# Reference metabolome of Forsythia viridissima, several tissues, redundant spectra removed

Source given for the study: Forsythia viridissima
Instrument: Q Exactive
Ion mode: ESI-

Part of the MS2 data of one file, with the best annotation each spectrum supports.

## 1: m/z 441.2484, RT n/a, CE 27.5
59.0138 Th / 100 [C2H3O2-]
71.0138 Th / 11 [C3H3O2-]
73.0294 Th / 9 [C3H5O2-]
83.0138 Th / 3
85.0295 Th / 4 [C4H5O2-]
89.0243 Th / 4
101.0244 Th / 11 [C4H5O3-]
113.0244 Th / 5 [C5H5O3-]
161.0457 Th / 3
399.2390 Th / 7 [C21H35O7- loss of C2H2O]
441.2499 Th / 3 [C23H37O8- (precursor)]
Likely formula C23H38O8 ([M-H]-, ion C23H37O8-). Estimated probability 0.92.

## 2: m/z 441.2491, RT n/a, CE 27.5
59.0138 Th / 100 [C2H3O2-]
71.0138 Th / 17 [C3H3O2-]
73.0294 Th / 7 [C3H5O2-]
83.0139 Th / 3
85.0295 Th / 9 [C4H5O2-]
89.0244 Th / 2
99.0087 Th / 2
101.0244 Th / 13 [C4H5O3-]
113.0245 Th / 6 [C5H5O3-]
161.0455 Th / 6 [C6H9O5-]
381.2278 Th / 2
399.2383 Th / 23
400.2427 Th / 2
Likely formula C23H38O8 ([M-H]-, ion C23H37O8-). Estimated probability 0.90.

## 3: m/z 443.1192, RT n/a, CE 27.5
59.0138 Th / 35 [C2H3O2-]
71.0138 Th / 31 [C3H3O2-]
75.0086 Th / 14 [C2H3O3-]
85.0295 Th / 18 [C4H5O2-]
113.0244 Th / 27 [C5H5O3-]
117.0347 Th / 28 [C8H5O-]
119.0501 Th / 14 [C8H7O-]
134.0374 Th / 57 [C8H6O2-•]
145.0294 Th / 100 [C9H5O2-]
163.0400 Th / 21 [C9H7O3-]
193.0504 Th / 30 [C10H9O4-]
249.0611 Th / 22
267.0714 Th / 58
443.1161 Th / 42 [C19H23O12- (precursor)]
The ion is C19H23O12-. Estimated probability 1.00.

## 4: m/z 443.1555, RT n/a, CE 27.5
59.0138 Th / 21 [C2H3O2-]
61.9881 Th / 17
65.0396 Th / 39 [C5H5-]
70.0039 Th / 16
71.0137 Th / 21 [C3H3O2-]
88.9879 Th / 50 [C2HO4-]
96.9598 Th / 21
101.0244 Th / 18 [C4H5O3-]
121.0656 Th / 14 [C8H9O-]
139.0400 Th / 42 [C7H7O3-]
165.0550 Th / 19
183.0661 Th / 100 [C9H11O4-]
191.0563 Th / 28 [C7H11O6-]
251.1133 Th / 11 [C10H19O7-]
The ion is C20H27O11-. Estimated probability 0.90.

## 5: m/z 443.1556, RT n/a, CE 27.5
59.0138 Th / 10 [C2H3O2-]
71.0138 Th / 6 [C3H3O2-]
85.0295 Th / 3
89.0245 Th / 5 [C3H5O3-]
101.0243 Th / 3
113.0245 Th / 5 [C5H5O3-]
117.0346 Th / 24 [C8H5O-]
119.0502 Th / 16 [C8H7O-]
134.0373 Th / 6
145.0294 Th / 100 [C9H5O2-]
146.0329 Th / 5
163.0400 Th / 25 [C9H7O3-]
267.0717 Th / 7
443.1567 Th / 64 [C20H27O11- (precursor)]
Likely formula C20H28O11 ([M-H]-, ion C20H27O11-). Estimated probability 0.98.

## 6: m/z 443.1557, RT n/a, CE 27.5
59.0138 Th / 5 [C2H3O2-]
71.0138 Th / 3 [C3H3O2-]
89.0244 Th / 3 [C3H5O3-]
149.0607 Th / 100 [C9H9O2-]
150.0641 Th / 4
Forsythenside L, C20H28O11, [M-H]-, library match (level 2). SMILES C=CCc1ccc(OC2OC(COC3OCC(O)C(O)C3O)C(O)C(O)C2O)c(O)c1 No standard was run, so an isomer is possible.

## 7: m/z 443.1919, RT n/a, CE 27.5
59.0138 Th / 100 [C2H3O2-]
71.0138 Th / 58 [C3H3O2-]
85.0294 Th / 11 [C4H5O2-]
89.0244 Th / 83 [C3H5O3-]
99.0452 Th / 6 [C5H7O2-]
101.0244 Th / 32 [C4H5O3-]
107.0504 Th / 6 [C7H7O-]
113.0244 Th / 26 [C5H5O3-]
119.0349 Th / 35 [C4H7O4-]
143.0350 Th / 6 [C6H7O4-]
179.0559 Th / 10 [C6H11O6-]
187.1127 Th / 45 [C13H15O-]
219.1385 Th / 15
263.1284 Th / 45
Likely formula C21H32O10 ([M-H]-, ion C21H31O10-). Estimated probability 0.99.

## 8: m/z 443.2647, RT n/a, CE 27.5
59.0137 Th / 100 [C2H3O2-]
61.9883 Th / 8
70.0687 Th / 5
91.0400 Th / 5 [C3H7O3-]
111.0815 Th / 2
197.1181 Th / 5 [C11H17O3-]
291.1951 Th / 4
309.2060 Th / 13
The ion is C23H39O8-. Estimated probability 0.95.

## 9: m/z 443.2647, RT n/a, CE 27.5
59.0137 Th / 100 [C2H3O2-]
91.0402 Th / 3
197.1184 Th / 5 [C11H17O3-]
291.1978 Th / 3
309.2064 Th / 9
The ion is C23H39O8-. Estimated probability 0.95.

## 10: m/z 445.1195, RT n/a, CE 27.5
59.0138 Th / 9 [C2H3O2-]
71.0137 Th / 5 [C3H3O2-]
75.0087 Th / 81 [C2H3O3-]
89.0244 Th / 9 [C3H5O3-]
101.0244 Th / 3
103.0037 Th / 100 [C3H3O4-]
104.0352 Th / 3
113.0244 Th / 4
119.0349 Th / 3
149.0452 Th / 3
179.0561 Th / 3
191.0561 Th / 2
341.1087 Th / 10 [C12H21O11-]
Precursor ion composition C15H25O15-; no structure assigned.

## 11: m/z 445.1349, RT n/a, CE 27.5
59.0138 Th / 100 [C2H3O2-]
71.0138 Th / 23 [C3H3O2-]
73.0294 Th / 21 [C3H5O2-]
87.0088 Th / 5 [C3H3O3-]
89.0243 Th / 8 [C3H5O3-]
101.0243 Th / 15 [C4H5O3-]
109.0657 Th / 14 [C7H9O-]
113.0245 Th / 8 [C5H5O3-]
135.0815 Th / 49 [C9H11O-]
153.0919 Th / 33 [C9H13O2-]
181.0868 Th / 7 [C10H13O3-]
197.0818 Th / 75 [C10H13O4-]
341.1231 Th / 7
401.1453 Th / 26 [C18H25O10- loss of CO2]
Likely formula C19H26O12 ([M-H]-, ion C19H25O12-). Estimated probability 0.99.
Candidates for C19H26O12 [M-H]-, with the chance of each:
- CC1CCC2C(C(=O)O)=COC(OC3OC(COC(=O)CC(=O)O)C(O)C(O)C3O)C12 (in silico), p=19%
- something else, p=81%

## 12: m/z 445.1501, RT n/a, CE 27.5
59.0137 Th / 6 [C2H3O2-]
71.0137 Th / 2
117.0346 Th / 28 [C8H5O-]
119.0502 Th / 13 [C8H7O-]
137.0242 Th / 3
145.0294 Th / 100 [C9H5O2-]
146.0327 Th / 4
163.0400 Th / 13 [C9H7O3-]
445.1499 Th / 59 [C23H25O9- (precursor)]
Likely formula C23H26O9 ([M-H]-, ion C23H25O9-). Estimated probability 0.96.
Candidates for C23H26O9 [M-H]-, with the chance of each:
- Eutigoside a, O=C(C=Cc1ccc(O)cc1)OCC1OC(OCCc2ccc(O)cc2)C(O)C(O)C1O, p=8%
- Osmanthuside A, O=C(C=Cc1ccc(O)cc1)OC1C(CO)OC(OCCc2ccc(O)cc2)C(O)C1O, p=8%
- something else, p=84%

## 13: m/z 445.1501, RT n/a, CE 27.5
59.0138 Th / 9 [C2H3O2-]
71.0138 Th / 3
117.0346 Th / 27 [C8H5O-]
119.0501 Th / 13 [C8H7O-]
137.0243 Th / 17 [C7H5O3-]
145.0294 Th / 100 [C9H5O2-]
146.0328 Th / 4
163.0399 Th / 13 [C9H7O3-]
445.1502 Th / 55 [C23H25O9- (precursor)]
Likely formula C23H26O9 ([M-H]-, ion C23H25O9-). Estimated probability 0.96.
Candidates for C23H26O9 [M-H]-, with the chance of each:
- Eutigoside a, O=C(C=Cc1ccc(O)cc1)OCC1OC(OCCc2ccc(O)cc2)C(O)C(O)C1O, p=8%
- Osmanthuside A, O=C(C=Cc1ccc(O)cc1)OC1C(CO)OC(OCCc2ccc(O)cc2)C(O)C1O, p=8%
- something else, p=84%

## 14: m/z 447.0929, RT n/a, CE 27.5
59.0138 Th / 15
61.9883 Th / 2
73.0293 Th / 2
151.0033 Th / 3
191.0558 Th / 3
227.0347 Th / 65 [C13H7O4-]
228.0386 Th / 4
229.0495 Th / 2
255.0296 Th / 88
256.0359 Th / 11
284.0324 Th / 71 [C15H8O6-•]
285.0393 Th / 28
447.0927 Th / 100 [C21H19O11- (precursor)]
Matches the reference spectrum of Kaempferol-3-O-glucoside. Formula C21H20O11, ion [M-H]-, structure O1C(CO)C(O)C(O)C(O)C1Oc1c(-c2ccc(O)cc2)oc2cc(O)cc(O)c2c1=O. A positional isomer or stereoisomer could give the same spectrum.

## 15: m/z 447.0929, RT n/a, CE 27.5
59.0138 Th / 13
71.0137 Th / 4
89.0244 Th / 2
151.0035 Th / 2
191.0555 Th / 2
211.0400 Th / 2
227.0347 Th / 61 [C13H7O4-]
228.0390 Th / 3
255.0296 Th / 80
256.0359 Th / 11
284.0323 Th / 65 [C15H8O6-•]
285.0396 Th / 26
286.0440 Th / 2
447.0926 Th / 100 [C21H19O11- (precursor)]
[M-H]- of Kaempferol-3-O-glucoside (C21H20O11); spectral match. O=c1c(OC2OC(CO)C(O)C(O)C2O)c(-c2ccc(O)cc2)oc2cc(O)cc(O)c12 A positional isomer or stereoisomer could give the same spectrum.

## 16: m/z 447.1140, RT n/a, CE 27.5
57.0345 Th / 30 [C3H5O-]
59.0138 Th / 9 [C2H3O2-]
71.0138 Th / 3
83.0138 Th / 4 [C4H3O2-]
85.0295 Th / 3
95.0139 Th / 6 [C5H3O2-]
99.0451 Th / 15 [C5H7O2-]
101.0244 Th / 8 [C4H5O3-]
111.0088 Th / 39 [C5H3O3-]
113.0244 Th / 4
125.0244 Th / 7 [C6H5O3-]
141.0193 Th / 100 [C6H5O4-]
161.0455 Th / 7 [C6H9O5-]
303.0713 Th / 3
Likely formula C18H24O13 ([M-H]-, ion C18H23O13-). Class: Saccharolipids. Estimated probability 0.99.

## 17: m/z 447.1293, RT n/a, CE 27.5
91.0189 Th / 13
108.0216 Th / 18 [C6H4O2-•]
109.0297 Th / 4
123.0088 Th / 6
135.0088 Th / 14
137.0243 Th / 6 [C7H5O3-]
152.0114 Th / 18 [C7H4O4-•]
243.0659 Th / 100 [C14H11O4-]
244.0693 Th / 7
447.1287 Th / 5 [C22H23O10- (precursor)]
Likely formula C22H24O10 ([M-H]-, ion C22H23O10-). Estimated probability 0.99.

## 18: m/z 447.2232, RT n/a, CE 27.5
59.0138 Th / 100 [C2H3O2-]
71.0138 Th / 8 [C3H3O2-]
89.0244 Th / 15 [C3H5O3-]
101.0245 Th / 4
113.0244 Th / 4
119.0348 Th / 6 [C4H7O4-]
161.0452 Th / 2
179.0561 Th / 12 [C6H11O6-]
The ion is C21H35O10-. Estimated probability 1.00.

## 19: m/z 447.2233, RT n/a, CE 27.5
59.0138 Th / 100 [C2H3O2-]
61.9883 Th / 14
71.0137 Th / 3
89.0243 Th / 3
101.0245 Th / 2
161.0452 Th / 3
189.1287 Th / 2
207.1391 Th / 5 [C13H19O2-]
387.2006 Th / 3
The ion is C21H35O10-. Class: Prenol lipids. Estimated probability 1.00.

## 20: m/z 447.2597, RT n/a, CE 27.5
59.0138 Th / 24 [C2H3O2-]
71.0138 Th / 12 [C3H3O2-]
72.9930 Th / 3 [C2HO3-]
83.0502 Th / 2 [C5H7O-]
85.0293 Th / 3 [C4H5O2-]
89.0244 Th / 10 [C3H5O3-]
101.0244 Th / 9 [C4H5O3-]
111.0452 Th / 4 [C6H7O2-]
113.0246 Th / 4 [C5H5O3-]
119.0348 Th / 4 [C4H7O4-]
205.1964 Th / 3 [C15H25-]
221.1909 Th / 12 [C15H25O-]
285.2068 Th / 28 [C16H29O4-]
447.2595 Th / 100 [C22H39O9- (precursor)]
Likely formula C22H40O9 ([M-H]-, ion C22H39O9-). Estimated probability 0.97.

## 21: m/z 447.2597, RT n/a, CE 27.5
59.0138 Th / 29 [C2H3O2-]
71.0138 Th / 13 [C3H3O2-]
85.0295 Th / 3 [C4H5O2-]
89.0244 Th / 10 [C3H5O3-]
91.0189 Th / 3
101.0244 Th / 8 [C4H5O3-]
108.0218 Th / 4 [C6H4O2-•]
113.0243 Th / 5 [C5H5O3-]
119.0350 Th / 4 [C4H7O4-]
152.0111 Th / 4 [C7H4O4-•]
239.2014 Th / 3 [C15H27O2-]
243.0660 Th / 23 [C14H11O4-]
285.2070 Th / 32 [C16H29O4-]
447.2595 Th / 100 [C22H39O9- (precursor)]
Likely formula C22H40O9 ([M-H]-, ion C22H39O9-). Estimated probability 0.95.

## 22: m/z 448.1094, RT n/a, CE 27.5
59.0137 Th / 46 [C2H3O2-]
61.9883 Th / 100
71.0137 Th / 9 [C3H3O2-]
73.0294 Th / 6 [C3H5O2-]
89.0245 Th / 9 [C3H5O3-]
101.0244 Th / 8 [C4H5O3-]
113.0244 Th / 5 [C5H5O3-]
119.0352 Th / 2
119.0503 Th / 5 [C8H7O-]
154.0146 Th / 16 [C6H4NO4-]
161.0457 Th / 3
281.1031 Th / 9 [C14H17O6-]
341.1243 Th / 6 [C16H21O8-]
448.1091 Th / 3 [C17H22NO13- (precursor)]
The ion is best explained as C17H22NO13-.

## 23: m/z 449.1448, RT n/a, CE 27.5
59.0138 Th / 5 [C2H3O2-]
61.9883 Th / 2
85.0295 Th / 8 [C4H5O2-]
87.0087 Th / 2
93.0346 Th / 5 [C6H5O-]
127.0401 Th / 2
173.0453 Th / 3
187.0763 Th / 11 [C12H11O2-]
191.0559 Th / 100 [C7H11O6-]
192.0593 Th / 4
215.0710 Th / 2
257.0817 Th / 14 [C15H13O4-]
449.1471 Th / 7 [C22H25O10- (precursor)]
Likely formula C22H26O10 ([M-H]-, ion C22H25O10-). Estimated probability 0.96.

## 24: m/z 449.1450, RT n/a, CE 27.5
59.0137 Th / 8 [C2H3O2-]
87.0087 Th / 7 [C3H3O3-]
93.0345 Th / 35 [C6H5O-]
124.0165 Th / 8
134.0374 Th / 17 [C8H6O2-•]
135.0451 Th / 100 [C8H7O2-]
151.0400 Th / 14 [C8H7O3-]
173.0453 Th / 15 [C7H9O5-]
179.0348 Th / 23 [C9H7O4-]
191.0559 Th / 19 [C7H11O6-]
307.0823 Th / 8 [C15H15O7-]
308.0897 Th / 28
352.0794 Th / 21
449.1448 Th / 17 [C22H25O10- (precursor)]
Likely formula C22H26O10 ([M-H]-, ion C22H25O10-). Estimated probability 0.95.

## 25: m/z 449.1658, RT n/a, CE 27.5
59.0137 Th / 100 [C2H3O2-]
71.0139 Th / 2
88.9880 Th / 8 [C2HO4-]
89.0245 Th / 4 [C3H5O3-]
101.0245 Th / 2
118.9811 Th / 3
137.0243 Th / 2
179.0347 Th / 12 [C9H7O4-]
194.0582 Th / 13 [C10H10O4-•]
209.0817 Th / 15 [C11H13O4-]
227.0922 Th / 12 [C11H15O5-]
The ion is C19H29O12-. Estimated probability 0.99.

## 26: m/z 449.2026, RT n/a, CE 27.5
59.0138 Th / 56 [C2H3O2-]
61.9883 Th / 19
71.0138 Th / 12 [C3H3O2-]
85.0295 Th / 9 [C4H5O2-]
89.0244 Th / 9 [C3H5O3-]
151.0036 Th / 21
187.0764 Th / 9 [C12H11O2-]
191.0559 Th / 100 [C7H11O6-]
207.1389 Th / 6 [C13H19O2-]
209.1181 Th / 17 [C12H17O3-]
257.0816 Th / 12
269.1390 Th / 58
285.0399 Th / 12
449.2020 Th / 45 [C20H33O11- (precursor)]
The ion is C20H33O11-. Estimated probability 1.00.

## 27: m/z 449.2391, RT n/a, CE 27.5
59.0138 Th / 100 [C2H3O2-]
61.9883 Th / 34
71.0138 Th / 23 [C3H3O2-]
89.0244 Th / 25 [C3H5O3-]
93.0346 Th / 17 [C6H5O-]
101.0243 Th / 13 [C4H5O3-]
119.0349 Th / 11 [C4H7O4-]
135.0452 Th / 23 [C8H7O2-]
151.0035 Th / 37
173.0455 Th / 13 [C7H9O5-]
185.1181 Th / 15 [C10H17O3-]
191.0560 Th / 32 [C7H11O6-]
287.0560 Th / 31
389.2182 Th / 25 [C19H33O8- loss of C2H4O2]
The ion is C21H37O10-. Estimated probability 1.00.

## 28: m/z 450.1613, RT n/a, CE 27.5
59.0138 Th / 22 [C2H3O2-]
61.9883 Th / 100
71.0138 Th / 4 [C3H3O2-]
89.0245 Th / 3
101.0243 Th / 2
113.0243 Th / 2
387.1659 Th / 22
388.1686 Th / 2
Formula only (level 4): ion C18H28NO12-; adduct uncertain.

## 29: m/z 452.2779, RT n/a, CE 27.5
78.9590 Th / 17 [O3P-]
140.0118 Th / 5 [C2H7NO4P-]
196.0378 Th / 9 [C5H11NO5P-]
255.2327 Th / 100 [C16H31O2-]
256.2365 Th / 7
452.2780 Th / 32 [C21H43NO7P- (precursor)]
lysophosphatidylethanolamine; LPE 16:0; C21H44NO7P; [M-H]-.

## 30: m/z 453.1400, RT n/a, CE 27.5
59.0138 Th / 30 [C2H3O2-]
61.9883 Th / 14
71.0138 Th / 15 [C3H3O2-]
89.0244 Th / 16 [C3H5O3-]
101.0244 Th / 15 [C4H5O3-]
113.0245 Th / 7 [C5H5O3-]
117.0347 Th / 12 [C8H5O-]
119.0355 Th / 6 [C4H7O4-]
119.0502 Th / 22 [C8H7O-]
127.0401 Th / 11 [C6H7O3-]
145.0295 Th / 52 [C9H5O2-]
163.0400 Th / 20 [C9H7O3-]
307.1031 Th / 100 [C12H19O9-]
453.1392 Th / 53 [C21H25O11- (precursor)]
The ion is C21H25O11-. Estimated probability 0.99.

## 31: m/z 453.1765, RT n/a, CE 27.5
59.0138 Th / 98 [C2H3O2-]
71.0138 Th / 50 [C3H3O2-]
73.0294 Th / 56 [C3H5O2-]
83.0138 Th / 15 [C4H3O2-]
89.0244 Th / 20 [C3H5O3-]
101.0244 Th / 42 [C4H5O3-]
113.0244 Th / 15 [C5H5O3-]
187.0764 Th / 49 [C12H11O2-]
201.0555 Th / 13 [C12H9O3-]
202.0634 Th / 70 [C12H10O3-•]
231.1024 Th / 80 [C14H15O3-]
393.1553 Th / 28 [C20H25O8- loss of C2H4O2]
411.1657 Th / 100 [C20H27O9- loss of C2H2O]
453.1767 Th / 94 [C22H29O10- (precursor)]
The ion is C22H29O10-. Estimated probability 0.99.

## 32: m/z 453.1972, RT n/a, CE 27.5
59.0138 Th / 100 [C2H3O2-]
61.9883 Th / 21
71.0137 Th / 37 [C3H3O2-]
73.0294 Th / 15 [C3H5O2-]
83.0138 Th / 9 [C4H3O2-]
85.0294 Th / 29 [C4H5O2-]
89.0243 Th / 9 [C3H5O3-]
99.0087 Th / 6 [C4H3O3-]
101.0243 Th / 41 [C4H5O3-]
113.0244 Th / 20 [C5H5O3-]
155.1082 Th / 7 [C9H15O2-]
161.0453 Th / 14 [C6H9O5-]
261.1339 Th / 64
393.1760 Th / 67
The ion is C19H33O12-. Estimated probability 1.00.

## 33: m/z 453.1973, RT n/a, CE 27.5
59.0138 Th / 100 [C2H3O2-]
61.9883 Th / 20
71.0138 Th / 41 [C3H3O2-]
85.0294 Th / 10 [C4H5O2-]
89.0244 Th / 57 [C3H5O3-]
101.0244 Th / 24 [C4H5O3-]
113.0248 Th / 13 [C5H5O3-]
119.0351 Th / 11 [C4H7O4-]
131.0354 Th / 10 [C5H7O4-]
145.0290 Th / 9 [C9H5O2-]
149.0455 Th / 24 [C5H9O5-]
179.0560 Th / 13 [C6H11O6-]
261.1338 Th / 9
393.1753 Th / 29
The ion is C19H33O12-. Estimated probability 1.00.
